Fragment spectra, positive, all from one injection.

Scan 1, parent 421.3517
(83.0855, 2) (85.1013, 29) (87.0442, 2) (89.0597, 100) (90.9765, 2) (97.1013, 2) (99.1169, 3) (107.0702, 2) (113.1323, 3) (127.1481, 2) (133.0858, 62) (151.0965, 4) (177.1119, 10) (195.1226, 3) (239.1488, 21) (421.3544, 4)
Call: Ion C23H49O6+, likely [M+H]+ of C23H48O6; structure open. Estimated probability 0.93. Eluted at 6.0 min.
Peak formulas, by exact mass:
m/z 85.1013 C6H13+
m/z 151.0965 C6H15O4+
m/z 239.1488 C10H23O6+
m/z 421.3544 C23H49O6+ precursor
Ranked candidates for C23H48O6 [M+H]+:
0.46 2-[2-[2-[2-(2-tridecoxyethoxy)ethoxy]ethoxy]ethoxy]ethanol, CCCCCCCCCCCCCOCCOCCOCCOCCOCCO
0.04 CC(C)CC(C)CC(C)CC(C)COCCOCCOCCOCCOCCO
0.03 CC(C)CC(C)CCCC(C)CCOCCOCCOCCOCCOCCO
0.47 something else

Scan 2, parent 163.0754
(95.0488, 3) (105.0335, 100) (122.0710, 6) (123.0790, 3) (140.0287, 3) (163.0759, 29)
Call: Ion C10H11O2+, likely [M+H]+ of C10H10O2; structure open. Estimated probability 0.97. Eluted at 5.1 min.
Peak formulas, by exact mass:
m/z 105.0335 C7H5O+ (loss of C3H6O)
m/z 163.0759 C10H11O2+ precursor
Ranked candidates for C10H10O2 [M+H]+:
0.44 Benzoylacetone, CC(=O)CC(=O)c1ccccc1
0.18 Allyl benzoate, C=CCOC(=O)c1ccccc1
0.09 1-(7-methoxycyclohepta-1,3,4,6-tetraen-1-yl)ethanone, COC1=CC=C=CC=C1C(C)=O
0.29 something else

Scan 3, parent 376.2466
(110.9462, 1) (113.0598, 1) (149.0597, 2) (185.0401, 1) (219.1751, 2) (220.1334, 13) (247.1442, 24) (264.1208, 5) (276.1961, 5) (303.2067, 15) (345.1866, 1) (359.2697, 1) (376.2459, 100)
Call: Composition C20H35NNaO4+; not identified further. This ion alone may not settle the call. Estimated probability 0.98. Eluted at 5.0 min.
Peak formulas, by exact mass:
m/z 113.0598 C6H9O2+
m/z 149.0597 C9H9O2+
m/z 219.1751 C15H23O+
m/z 220.1334 C13H18NO2+
m/z 264.1208 C12H19NNaO4+
m/z 276.1961 C17H26NO2+
m/z 376.2459 C20H35NNaO4+ precursor

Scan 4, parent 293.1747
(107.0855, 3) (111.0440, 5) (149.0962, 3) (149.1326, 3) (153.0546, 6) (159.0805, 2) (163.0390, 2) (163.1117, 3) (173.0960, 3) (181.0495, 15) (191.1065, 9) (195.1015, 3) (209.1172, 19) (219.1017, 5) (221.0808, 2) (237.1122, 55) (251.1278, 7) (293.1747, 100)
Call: Ion C17H25O4+, likely [M+H]+ of C17H24O4; structure open. Estimated probability 0.81. Eluted at 5.2 min.
Peak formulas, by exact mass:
m/z 107.0855 C8H11+
m/z 111.0440 C6H7O2+
m/z 149.0962 C10H13O+
m/z 149.1326 C11H17+
m/z 153.0546 C8H9O3+
m/z 159.0805 C11H11O+
m/z 163.1117 C11H15O+
m/z 173.0960 C12H13O+
m/z 181.0495 C9H9O4+
m/z 191.1065 C12H15O2+
m/z 195.1015 C11H15O3+ (loss of C6H10O)
m/z 209.1172 C12H17O3+ (loss of C5H8O)
m/z 219.1017 C13H15O3+ (loss of C4H10O)
m/z 237.1122 C13H17O4+ (loss of C4H8)
m/z 251.1278 C14H19O4+ (loss of C3H6)
m/z 293.1747 C17H25O4+ precursor

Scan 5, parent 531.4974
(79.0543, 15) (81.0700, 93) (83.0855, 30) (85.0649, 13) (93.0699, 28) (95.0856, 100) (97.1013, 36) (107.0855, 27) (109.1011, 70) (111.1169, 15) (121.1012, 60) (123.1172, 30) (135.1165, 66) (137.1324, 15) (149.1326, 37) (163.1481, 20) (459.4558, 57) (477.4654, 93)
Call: Ion C32H67O5+, likely [M+H]+ of C32H66O5; structure open. Estimated probability 0.95. Eluted at 5.8 min.
Peak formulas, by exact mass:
m/z 79.0543 C6H7+
m/z 81.0700 C6H9+
m/z 83.0855 C6H11+
m/z 85.0649 C5H9O+
m/z 93.0699 C7H9+
m/z 95.0856 C7H11+
m/z 97.1013 C7H13+
m/z 107.0855 C8H11+
m/z 109.1011 C8H13+
m/z 111.1169 C8H15+
m/z 121.1012 C9H13+
m/z 123.1172 C9H15+
m/z 135.1165 C10H15+
m/z 137.1324 C10H17+
m/z 149.1326 C11H17+
m/z 163.1481 C12H19+
m/z 459.4558 C32H59O+ (loss of H8O4)
m/z 477.4654 C32H61O2+ (loss of 3 H2O)

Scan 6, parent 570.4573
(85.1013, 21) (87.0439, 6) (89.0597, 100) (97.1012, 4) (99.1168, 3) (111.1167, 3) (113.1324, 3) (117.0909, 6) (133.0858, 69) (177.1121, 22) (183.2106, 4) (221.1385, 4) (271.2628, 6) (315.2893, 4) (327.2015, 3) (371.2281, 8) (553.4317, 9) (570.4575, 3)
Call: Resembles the [M+NH4]+ spectrum of Polidocanol (CCCCCCCCCCCCOCCOCCOCCOCCOCCOCCOCCOCCOCCO, m/z 600.4681); the precursor differs by -CH2O. Likely C29H60O9, observed as [M+NH4]+. The link is tentative. Eluted at 6.1 min.
Peak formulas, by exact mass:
m/z 85.1013 C6H13+
m/z 87.0439 C4H7O2+
m/z 89.0597 C4H9O2+
m/z 97.1012 C7H13+
m/z 99.1168 C7H15+
m/z 111.1167 C8H15+
m/z 113.1324 C8H17+
m/z 117.0909 C6H13O2+
m/z 133.0858 C6H13O3+
m/z 177.1121 C8H17O4+
m/z 183.2106 C13H27+
m/z 221.1385 C10H21O5+
m/z 271.2628 C17H35O2+
m/z 327.2015 C14H31O8+
m/z 371.2281 C16H35O9+
m/z 553.4317 C29H61O9+ (loss of NH3)
m/z 570.4575 C29H64NO9+ precursor

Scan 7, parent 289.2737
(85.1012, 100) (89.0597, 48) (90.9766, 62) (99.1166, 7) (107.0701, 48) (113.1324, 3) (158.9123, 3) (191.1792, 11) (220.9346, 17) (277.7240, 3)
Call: Ion C17H37O3+, likely [M+H]+ of C17H36O3; structure open. Estimated probability 0.99. Eluted at 6.0 min.
Peak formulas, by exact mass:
m/z 85.1012 C6H13+
m/z 99.1166 C7H15+
m/z 107.0701 C4H11O3+
m/z 191.1792 C14H23+ (loss of C3H14O3)
Ranked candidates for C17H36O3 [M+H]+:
0.39 2-(2-tridecoxyethoxy)ethanol, CCCCCCCCCCCCCOCCOCCO
0.04 2-[2-(11-methyldodecoxy)ethoxy]ethanol, CC(C)CCCCCCCCCCOCCOCCO
0.03 CCC(C)CCCCCCCCCOCCOCCO (in silico)
0.54 something else

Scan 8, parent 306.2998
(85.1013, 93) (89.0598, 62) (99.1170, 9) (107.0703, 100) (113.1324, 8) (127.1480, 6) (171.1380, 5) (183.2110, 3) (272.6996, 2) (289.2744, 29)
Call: Ion C17H40NO3+, likely [M+NH4]+ of C17H36O3; structure open. Estimated probability 0.94. Eluted at 5.9 min.
Peak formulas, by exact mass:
m/z 85.1013 C6H13+
m/z 99.1170 C7H15+
m/z 107.0703 C4H11O3+
m/z 113.1324 C8H17+
m/z 127.1480 C9H19+
m/z 289.2744 C17H37O3+ (loss of NH3)
Ranked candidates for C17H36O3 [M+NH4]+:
0.16 2-(2-tridecoxyethoxy)ethanol, CCCCCCCCCCCCCOCCOCCO
0.08 2-[2-(11-methyldodecoxy)ethoxy]ethanol, CC(C)CCCCCCCCCCOCCOCCO
0.03 CCC(C)CCCCCCCCCOCCOCCO (in silico)
0.73 something else

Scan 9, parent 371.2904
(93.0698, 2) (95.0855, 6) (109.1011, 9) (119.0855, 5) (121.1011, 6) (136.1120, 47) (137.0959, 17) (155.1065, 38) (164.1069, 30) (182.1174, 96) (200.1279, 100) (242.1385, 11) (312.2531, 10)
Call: Composition C20H39N2O4+; not identified further. Estimated probability 1.00. Eluted at 6.1 min.
Peak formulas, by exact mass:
m/z 95.0855 C7H11+
m/z 109.1011 C8H13+
m/z 119.0855 C9H11+
m/z 121.1011 C9H13+
m/z 136.1120 C9H14N+
m/z 137.0959 C9H13O+
m/z 155.1065 C9H15O2+
m/z 164.1069 C10H14NO+
m/z 182.1174 C10H16NO2+
m/z 200.1279 C10H18NO3+
m/z 242.1385 C12H20NO4+
m/z 312.2531 C18H34NO3+ (loss of C2H5NO)

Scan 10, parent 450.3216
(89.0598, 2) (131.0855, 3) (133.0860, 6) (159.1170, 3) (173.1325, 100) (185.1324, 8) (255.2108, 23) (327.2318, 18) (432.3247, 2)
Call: Composition C26H44NO5+; not identified further. Estimated probability 1.00. Eluted at 5.6 min.
Peak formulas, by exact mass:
m/z 173.1325 C13H17+
m/z 185.1324 C14H17+
m/z 255.2108 C19H27+

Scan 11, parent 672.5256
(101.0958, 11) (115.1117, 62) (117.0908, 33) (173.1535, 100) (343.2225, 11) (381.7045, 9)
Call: Ion C34H74NO11+, likely [M+NH4]+ of C34H70O11; structure open. Estimated probability 0.93. Eluted at 5.9 min.
Peak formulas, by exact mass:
m/z 101.0958 C6H13O+
m/z 115.1117 C7H15O+
m/z 117.0908 C6H13O2+
m/z 173.1535 C10H21O2+
Ranked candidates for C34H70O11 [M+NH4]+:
0.15 CCCCOC(C)COC(C)COC(C)COC(C)COC(C)COC(C)COC(C)COC(C)COC(C)COC(C)CO
0.12 CCCCOCC(C)OCC(C)OCC(C)OCC(C)OCC(C)OCC(C)OCC(C)OCC(C)OCC(C)OCC(C)O (in silico)
0.73 something else

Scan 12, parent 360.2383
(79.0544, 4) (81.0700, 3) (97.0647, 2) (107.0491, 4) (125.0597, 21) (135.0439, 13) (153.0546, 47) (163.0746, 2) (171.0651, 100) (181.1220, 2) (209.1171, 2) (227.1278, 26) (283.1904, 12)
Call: Ion C18H34NO6+, likely [M+NH4]+ of C18H30O6; structure open. Estimated probability 0.97. Eluted at 5.5 min.
Peak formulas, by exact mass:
m/z 125.0597 C7H9O2+
m/z 135.0439 C8H7O2+
m/z 153.0546 C8H9O3+
m/z 171.0651 C8H11O4+
m/z 227.1278 C12H19O4+
m/z 283.1904 C16H27O4+ (loss of C2H7NO2)

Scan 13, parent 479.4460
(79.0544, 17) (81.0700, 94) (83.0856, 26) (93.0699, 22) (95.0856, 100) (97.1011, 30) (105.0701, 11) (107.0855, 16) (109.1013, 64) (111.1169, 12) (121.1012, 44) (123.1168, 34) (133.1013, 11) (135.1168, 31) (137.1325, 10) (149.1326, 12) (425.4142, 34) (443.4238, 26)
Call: Composition C31H59O3+; not identified further. Estimated probability 0.99. Eluted at 5.7 min.
Peak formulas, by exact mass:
m/z 79.0544 C6H7+
m/z 81.0700 C6H9+
m/z 83.0856 C6H11+
m/z 93.0699 C7H9+
m/z 95.0856 C7H11+
m/z 97.1011 C7H13+
m/z 105.0701 C8H9+
m/z 107.0855 C8H11+
m/z 109.1013 C8H13+
m/z 111.1169 C8H15+
m/z 121.1012 C9H13+
m/z 123.1168 C9H15+
m/z 133.1013 C10H13+
m/z 135.1168 C10H15+
m/z 137.1325 C10H17+
m/z 149.1326 C11H17+
m/z 425.4142 C31H53+ (loss of 3 H2O)
m/z 443.4238 C31H55O+ (loss of 2 H2O)

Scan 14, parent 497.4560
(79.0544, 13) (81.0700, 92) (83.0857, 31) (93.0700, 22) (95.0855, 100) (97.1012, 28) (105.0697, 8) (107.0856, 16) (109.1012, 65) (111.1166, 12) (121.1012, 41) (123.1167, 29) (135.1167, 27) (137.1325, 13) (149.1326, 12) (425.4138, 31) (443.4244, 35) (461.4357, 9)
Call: Composition C31H61O4+; not identified further. Estimated probability 0.99. Eluted at 5.7 min.
Peak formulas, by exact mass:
m/z 79.0544 C6H7+
m/z 81.0700 C6H9+
m/z 83.0857 C6H11+
m/z 93.0700 C7H9+
m/z 95.0855 C7H11+
m/z 97.1012 C7H13+
m/z 105.0697 C8H9+
m/z 107.0856 C8H11+
m/z 109.1012 C8H13+
m/z 111.1166 C8H15+
m/z 121.1012 C9H13+
m/z 123.1167 C9H15+
m/z 135.1167 C10H15+
m/z 137.1325 C10H17+
m/z 149.1326 C11H17+
m/z 425.4138 C31H53+ (loss of H8O4)
m/z 443.4244 C31H55O+ (loss of 3 H2O)
m/z 461.4357 C31H57O2+ (loss of 2 H2O)

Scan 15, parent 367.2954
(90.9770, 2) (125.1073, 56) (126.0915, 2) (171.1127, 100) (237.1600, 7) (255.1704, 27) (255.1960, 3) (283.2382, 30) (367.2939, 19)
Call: Ion C21H39N2O3+; neutral C21H38N2O3, RDBE 4; structure open. Eluted at 5.5 min.
Peak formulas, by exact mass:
m/z 125.1073 C7H13N2+
m/z 171.1127 C8H15N2O2+
m/z 237.1600 C13H21N2O2+
m/z 255.1704 C13H23N2O3+
m/z 283.2382 C16H31N2O2+ (loss of C5H8O)
m/z 367.2939 C21H39N2O3+ precursor

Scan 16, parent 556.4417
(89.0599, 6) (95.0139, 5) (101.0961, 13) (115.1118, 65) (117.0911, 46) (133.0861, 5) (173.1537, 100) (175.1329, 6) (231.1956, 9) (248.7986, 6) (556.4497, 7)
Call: Ion C28H62NO9+, likely [M+NH4]+ of C28H58O9; structure open. Estimated probability 0.99. Eluted at 5.2 min.
Peak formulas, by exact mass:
m/z 89.0599 C4H9O2+
m/z 101.0961 C6H13O+
m/z 115.1118 C7H15O+
m/z 117.0911 C6H13O2+
m/z 133.0861 C6H13O3+
m/z 173.1537 C10H21O2+
m/z 175.1329 C9H19O3+
m/z 231.1956 C13H27O3+
Ranked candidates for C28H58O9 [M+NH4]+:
0.26 CCCCOCC(C)OCC(C)OCC(C)OCC(C)OCC(C)OCC(C)OCC(C)OCC(C)O
0.06 CCCCOC(C)COC(C)COC(C)COC(C)COC(C)COC(C)COC(C)COC(C)CO
0.68 something else

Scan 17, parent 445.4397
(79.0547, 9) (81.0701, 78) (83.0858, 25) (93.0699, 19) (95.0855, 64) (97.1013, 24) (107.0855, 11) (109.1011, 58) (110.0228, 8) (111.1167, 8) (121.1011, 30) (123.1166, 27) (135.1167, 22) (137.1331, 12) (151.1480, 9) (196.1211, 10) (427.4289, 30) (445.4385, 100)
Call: Best ion formula, uncertain: C31H57O+. Estimated probability 0.83. Eluted at 5.9 min.
Peak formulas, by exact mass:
m/z 79.0547 C6H7+
m/z 81.0701 C6H9+
m/z 83.0858 C6H11+
m/z 93.0699 C7H9+
m/z 95.0855 C7H11+
m/z 97.1013 C7H13+
m/z 107.0855 C8H11+
m/z 109.1011 C8H13+
m/z 111.1167 C8H15+
m/z 121.1011 C9H13+
m/z 123.1166 C9H15+
m/z 135.1167 C10H15+
m/z 137.1331 C10H17+
m/z 151.1480 C11H19+
m/z 427.4289 C31H55+ (loss of H2O)
m/z 445.4385 C31H57O+ precursor

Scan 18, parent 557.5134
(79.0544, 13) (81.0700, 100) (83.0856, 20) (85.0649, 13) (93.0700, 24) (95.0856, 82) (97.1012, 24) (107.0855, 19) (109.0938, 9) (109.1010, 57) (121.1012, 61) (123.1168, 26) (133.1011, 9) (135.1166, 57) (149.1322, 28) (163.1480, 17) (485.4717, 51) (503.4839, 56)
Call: Ion C34H69O5+, likely [M+H]+ of C34H68O5; structure open. Estimated probability 0.97. Eluted at 6.0 min.
Peak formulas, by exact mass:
m/z 79.0544 C6H7+
m/z 81.0700 C6H9+
m/z 83.0856 C6H11+
m/z 85.0649 C5H9O+
m/z 93.0700 C7H9+
m/z 95.0856 C7H11+
m/z 97.1012 C7H13+
m/z 107.0855 C8H11+
m/z 109.1010 C8H13+
m/z 121.1012 C9H13+
m/z 123.1168 C9H15+
m/z 133.1011 C10H13+
m/z 135.1166 C10H15+
m/z 149.1322 C11H17+
m/z 163.1480 C12H19+
m/z 485.4717 C34H61O+ (loss of H8O4)
m/z 503.4839 C34H63O2+ (loss of 3 H2O)
Ranked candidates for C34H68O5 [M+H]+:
0.29 2-[2,2,3,3-tetrakis(2-hydroxyethyl)cyclotetracosyl]ethanol, OCCC1CCCCCCCCCCCCCCCCCCCCCC(CCO)(CCO)C1(CCO)CCO
0.07 cyclotetratriacontane-1,1,2,2,3-pentol, OC1CCCCCCCCCCCCCCCCCCCCCCCCCCCCCCCC(O)(O)C1(O)O
0.06 [2,2,3,3-tetrakis(hydroxymethyl)cyclononacosyl]methanol, OCC1CCCCCCCCCCCCCCCCCCCCCCCCCCC(CO)(CO)C1(CO)CO
0.58 something else

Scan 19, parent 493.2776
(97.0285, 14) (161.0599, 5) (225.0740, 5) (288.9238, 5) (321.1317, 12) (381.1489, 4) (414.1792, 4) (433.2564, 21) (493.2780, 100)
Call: Ion C25H42NaO8+, likely [M+Na]+ of C25H42O8; structure open. Estimated probability 0.92. Eluted at 6.0 min.
Peak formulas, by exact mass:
m/z 97.0285 C5H5O2+
m/z 161.0599 C10H9O2+
m/z 225.0740 C9H14NaO5+
m/z 321.1317 C15H22NaO6+
m/z 433.2564 C23H38NaO6+ (loss of C2H4O2)
m/z 493.2780 C25H42NaO8+ precursor

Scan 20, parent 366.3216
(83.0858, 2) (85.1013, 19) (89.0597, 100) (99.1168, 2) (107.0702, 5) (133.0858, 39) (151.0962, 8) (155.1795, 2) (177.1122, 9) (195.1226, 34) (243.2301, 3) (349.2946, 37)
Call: Ion C19H44NO5+, likely [M+NH4]+ of C19H40O5; structure open. Estimated probability 0.99. Eluted at 5.4 min.
Peak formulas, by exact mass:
m/z 85.1013 C6H13+
m/z 107.0702 C4H11O3+
m/z 151.0962 C6H15O4+
m/z 195.1226 C8H19O5+
m/z 349.2946 C19H41O5+ (loss of NH3)
Ranked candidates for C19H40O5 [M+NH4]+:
0.49 2-[2-[2-(2-undecoxyethoxy)ethoxy]ethoxy]ethanol, CCCCCCCCCCCOCCOCCOCCOCCO
0.51 something else

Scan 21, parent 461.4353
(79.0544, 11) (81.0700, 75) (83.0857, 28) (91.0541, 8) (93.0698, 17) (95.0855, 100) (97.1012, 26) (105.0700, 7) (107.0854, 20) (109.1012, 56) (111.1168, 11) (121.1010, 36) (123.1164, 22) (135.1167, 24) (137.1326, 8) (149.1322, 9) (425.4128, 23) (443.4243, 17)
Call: Composition C31H57O2+; not identified further. Estimated probability 0.99. Eluted at 5.7 min.
Peak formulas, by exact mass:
m/z 79.0544 C6H7+
m/z 81.0700 C6H9+
m/z 83.0857 C6H11+
m/z 91.0541 C7H7+
m/z 93.0698 C7H9+
m/z 95.0855 C7H11+
m/z 97.1012 C7H13+
m/z 105.0700 C8H9+
m/z 107.0854 C8H11+
m/z 109.1012 C8H13+
m/z 111.1168 C8H15+
m/z 121.1010 C9H13+
m/z 123.1164 C9H15+
m/z 135.1167 C10H15+
m/z 137.1326 C10H17+
m/z 149.1322 C11H17+
m/z 425.4128 C31H53+ (loss of 2 H2O)
m/z 443.4243 C31H55O+ (loss of H2O)

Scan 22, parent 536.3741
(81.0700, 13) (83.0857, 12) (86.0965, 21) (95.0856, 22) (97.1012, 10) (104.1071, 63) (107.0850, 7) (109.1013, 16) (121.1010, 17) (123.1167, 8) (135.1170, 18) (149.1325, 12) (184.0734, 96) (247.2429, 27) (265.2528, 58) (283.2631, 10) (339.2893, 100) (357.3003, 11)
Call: LPC 19:1, C27H54NO7P, [M+H]+; lysophosphatidylcholine by its class-specific fragments. The chain is known only by its carbons and double bonds. Eluted at 5.3 min.
Peak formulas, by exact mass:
m/z 81.0700 C6H9+
m/z 83.0857 C6H11+
m/z 86.0965 C5H12N+
m/z 95.0856 C7H11+
m/z 97.1012 C7H13+
m/z 104.1071 C5H14NO+
m/z 107.0850 C8H11+
m/z 109.1013 C8H13+
m/z 121.1010 C9H13+
m/z 123.1167 C9H15+
m/z 135.1170 C10H15+
m/z 149.1325 C11H17+
m/z 184.0734 C5H15NO4P+
m/z 247.2429 C18H31+
m/z 265.2528 C18H33O+
m/z 283.2631 C18H35O2+
m/z 339.2893 C21H39O3+
m/z 357.3003 C21H41O4+

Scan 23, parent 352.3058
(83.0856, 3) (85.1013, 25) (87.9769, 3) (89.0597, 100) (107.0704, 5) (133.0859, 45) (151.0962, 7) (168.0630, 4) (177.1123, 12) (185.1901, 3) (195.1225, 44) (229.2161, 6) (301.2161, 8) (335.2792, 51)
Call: Ion C18H42NO5+, likely [M+NH4]+ of C18H38O5; structure open. Class: Organooxygen compounds. Estimated probability 0.99. Eluted at 5.0 min.
Peak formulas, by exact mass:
m/z 85.1013 C6H13+
m/z 107.0704 C4H11O3+
m/z 151.0962 C6H15O4+
m/z 195.1225 C8H19O5+
m/z 335.2792 C18H39O5+ (loss of NH3)
Ranked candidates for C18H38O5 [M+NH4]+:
0.37 2-[2-[2-(2-decoxyethoxy)ethoxy]ethoxy]ethanol, CCCCCCCCCCOCCOCCOCCOCCO
0.05 2-[2-[2-[2-(8-methylnonoxy)ethoxy]ethoxy]ethoxy]ethanol, CC(C)CCCCCCCOCCOCCOCCOCCO
0.58 something else

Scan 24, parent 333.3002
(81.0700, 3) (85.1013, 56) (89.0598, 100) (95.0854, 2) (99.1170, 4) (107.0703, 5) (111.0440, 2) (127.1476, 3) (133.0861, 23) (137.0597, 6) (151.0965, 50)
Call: Composition C19H41O4+; not identified further. Estimated probability 1.00. Eluted at 5.9 min.
Peak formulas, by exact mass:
m/z 85.1013 C6H13+
m/z 107.0703 C4H11O3+
m/z 151.0965 C6H15O4+

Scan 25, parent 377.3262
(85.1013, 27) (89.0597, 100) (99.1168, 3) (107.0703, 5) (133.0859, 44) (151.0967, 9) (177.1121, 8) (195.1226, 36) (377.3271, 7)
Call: Composition C21H45O5+; not identified further. Class: Organooxygen compounds. Estimated probability 1.00. Eluted at 6.0 min.
Peak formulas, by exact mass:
m/z 85.1013 C6H13+
m/z 107.0703 C4H11O3+
m/z 151.0967 C6H15O4+
m/z 195.1226 C8H19O5+
m/z 377.3271 C21H45O5+ precursor

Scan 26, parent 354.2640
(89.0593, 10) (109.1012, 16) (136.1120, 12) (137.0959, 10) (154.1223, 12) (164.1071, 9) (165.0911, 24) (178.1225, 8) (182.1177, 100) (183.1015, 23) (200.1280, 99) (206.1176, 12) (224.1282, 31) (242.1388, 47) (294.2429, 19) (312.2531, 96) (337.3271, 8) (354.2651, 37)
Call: Composition C20H36NO4+; not identified further. Estimated probability 1.00. Eluted at 5.0 min.
Peak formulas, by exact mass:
m/z 109.1012 C8H13+
m/z 136.1120 C9H14N+
m/z 137.0959 C9H13O+
m/z 154.1223 C9H16NO+
m/z 164.1071 C10H14NO+
m/z 165.0911 C10H13O2+
m/z 178.1225 C11H16NO+
m/z 182.1177 C10H16NO2+
m/z 183.1015 C10H15O3+
m/z 200.1280 C10H18NO3+
m/z 224.1282 C12H18NO3+
m/z 242.1388 C12H20NO4+
m/z 294.2429 C18H32NO2+ (loss of C2H4O2)
m/z 312.2531 C18H34NO3+ (loss of C2H2O)
m/z 354.2651 C20H36NO4+ precursor

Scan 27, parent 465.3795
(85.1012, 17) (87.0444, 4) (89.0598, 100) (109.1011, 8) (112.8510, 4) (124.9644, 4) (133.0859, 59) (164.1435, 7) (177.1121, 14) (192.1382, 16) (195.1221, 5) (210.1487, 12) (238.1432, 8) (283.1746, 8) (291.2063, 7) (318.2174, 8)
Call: Ion C25H53O7+, likely [M+H]+ of C25H52O7; structure open. Estimated probability 0.94. Eluted at 6.0 min.
Peak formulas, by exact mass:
m/z 85.1012 C6H13+
m/z 109.1011 C8H13+
m/z 195.1221 C8H19O5+
m/z 283.1746 C12H27O7+
Ranked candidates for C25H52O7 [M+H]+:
0.18 CCCCCCCCCCCCCOCCOCCOCCOCCOCCOCCO
0.09 CCCCCCCCCCCC(C)OCCOCCOCCOCCOCCOCCO (in silico)
0.73 something else

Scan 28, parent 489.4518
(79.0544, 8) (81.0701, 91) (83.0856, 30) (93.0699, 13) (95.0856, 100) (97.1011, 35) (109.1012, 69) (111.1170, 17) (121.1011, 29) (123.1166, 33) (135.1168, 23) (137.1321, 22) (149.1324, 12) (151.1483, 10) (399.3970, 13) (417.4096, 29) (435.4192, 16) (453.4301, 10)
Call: Ion C29H61O5+, likely [M+H]+ of C29H60O5; structure open. Estimated probability 0.98. Eluted at 5.1 min.
Peak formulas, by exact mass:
m/z 79.0544 C6H7+
m/z 81.0701 C6H9+
m/z 83.0856 C6H11+
m/z 93.0699 C7H9+
m/z 95.0856 C7H11+
m/z 97.1011 C7H13+
m/z 109.1012 C8H13+
m/z 111.1170 C8H15+
m/z 121.1011 C9H13+
m/z 123.1166 C9H15+
m/z 135.1168 C10H15+
m/z 137.1321 C10H17+
m/z 149.1324 C11H17+
m/z 151.1483 C11H19+
m/z 399.3970 C29H51+ (loss of H10O5)
m/z 417.4096 C29H53O+ (loss of H8O4)
m/z 435.4192 C29H55O2+ (loss of 3 H2O)
m/z 453.4301 C29H57O3+ (loss of 2 H2O)

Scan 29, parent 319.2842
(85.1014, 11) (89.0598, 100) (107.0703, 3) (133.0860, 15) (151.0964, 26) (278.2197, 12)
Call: C18H38O4, [M+H]+: Triethylene Glycol Monododecyl Ether or an isomer (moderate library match). O(CCOCCO)CCOCCCCCCCCCCCC Branching and double-bond position are not determined by this spectrum. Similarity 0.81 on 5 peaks. Eluted at 5.9 min.
Peak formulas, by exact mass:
m/z 85.1014 C6H13+
m/z 107.0703 C4H11O3+
m/z 151.0964 C6H15O4+

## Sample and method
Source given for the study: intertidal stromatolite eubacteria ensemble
Mass spectrometer: Q Exactive
Preparation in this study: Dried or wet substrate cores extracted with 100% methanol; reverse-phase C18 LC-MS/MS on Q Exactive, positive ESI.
Time: day 2
Material: stromatolite substrate core
Core depth: 0-1cm
Extract: methanol (100%)
Setting: Middle of pool
Method: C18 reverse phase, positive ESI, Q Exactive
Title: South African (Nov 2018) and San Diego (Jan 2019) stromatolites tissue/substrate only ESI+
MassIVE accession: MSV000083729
